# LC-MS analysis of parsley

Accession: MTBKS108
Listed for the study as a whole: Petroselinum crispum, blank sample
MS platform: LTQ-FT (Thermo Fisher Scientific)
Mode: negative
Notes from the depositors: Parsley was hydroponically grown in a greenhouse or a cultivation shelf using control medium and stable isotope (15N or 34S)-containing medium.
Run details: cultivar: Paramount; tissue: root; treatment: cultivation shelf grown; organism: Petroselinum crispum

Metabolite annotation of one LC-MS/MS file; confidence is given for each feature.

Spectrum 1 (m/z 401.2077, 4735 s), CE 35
1) 165.1287(97) (C11H17O-)
2) 192.0905(83)
3) 193.0983(52) (C10H13N2O2-)
4) 203.1444(203) (C14H19O- loss of C8H10N2O4)
5) 234.1868(51) (C15H24NO- loss of C7H5NO4)
6) 246.1013(73)
7) 254.1555(64) (C17H20NO- loss of C5H9NO4)
8) 271.1583(225) (C17H21NO2-•)
9) 272.1662(365) (C17H22NO2- loss of C5H7NO3)
10) 274.1815(53) (C17H24NO2- loss of C5H5NO3)
11) 314.2131(158) (C20H28NO2- loss of C2HNO3)
12) 357.2191(1000) (C21H29N2O3- loss of CO2)
13) 358.2223(128)
14) 383.1981(73) (C22H27N2O4- loss of H2O)
Assignment: Likely formula C22H30N2O5 ([M-H]-, ion C22H29N2O5-).

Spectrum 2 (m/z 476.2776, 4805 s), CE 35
1) 196.0378(43) (C5H11NO5P-)
2) 214.0482(23)
3) 279.2326(1000) (C18H31O2- loss of C5H12NO5P)
4) 280.2359(85)
Assignment: Likely formula C23H44NO7P ([M-H]-, ion C23H43NO7P-). Likely class: Glycerophospholipids.

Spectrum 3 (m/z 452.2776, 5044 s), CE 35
1) 196.0379(56) (C5H11NO5P-)
2) 255.2329(1000) (C16H31O2- loss of C5H12NO5P)
3) 256.2364(74)
4) 407.2657(33)
Assignment: LPE 16:0, C21H44NO7P, [M-H]-; lysophosphatidylethanolamine by its class-specific fragments. Branching and the place of the chain on the backbone are not determined.

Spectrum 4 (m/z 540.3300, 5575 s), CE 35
1) 480.3099(1000) (C23H47NO7P- loss of C2H4O2)
Assignment: The ion is C25H51NO9P-.

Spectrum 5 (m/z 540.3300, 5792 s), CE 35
1) 311.8861(61)
2) 455.0312(44)
3) 480.3103(1000) (C23H47NO7P- loss of C2H4O2)
4) 516.9793(132)
5) 517.3472(56)
6) 517.7236(218)
7) 517.9119(44)
8) 518.0938(70)
9) 519.0906(50)
10) 519.2177(205)
11) 519.5883(96)
12) 520.0885(47)
13) 520.3304(83)
14) 520.7172(82)
Assignment: The ion is C25H51NO9P-.

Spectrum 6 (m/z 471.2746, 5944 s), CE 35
1) 197.1547(49) (C12H21O2-)
2) 319.1552(1000) (C18H23O5- loss of C10H16O)
3) 399.2546(33)
4) 427.2283(62)
5) 439.2495(48) (C27H35O5- loss of CH4O)
Assignment: Best ion formula, uncertain: C28H39O6-.
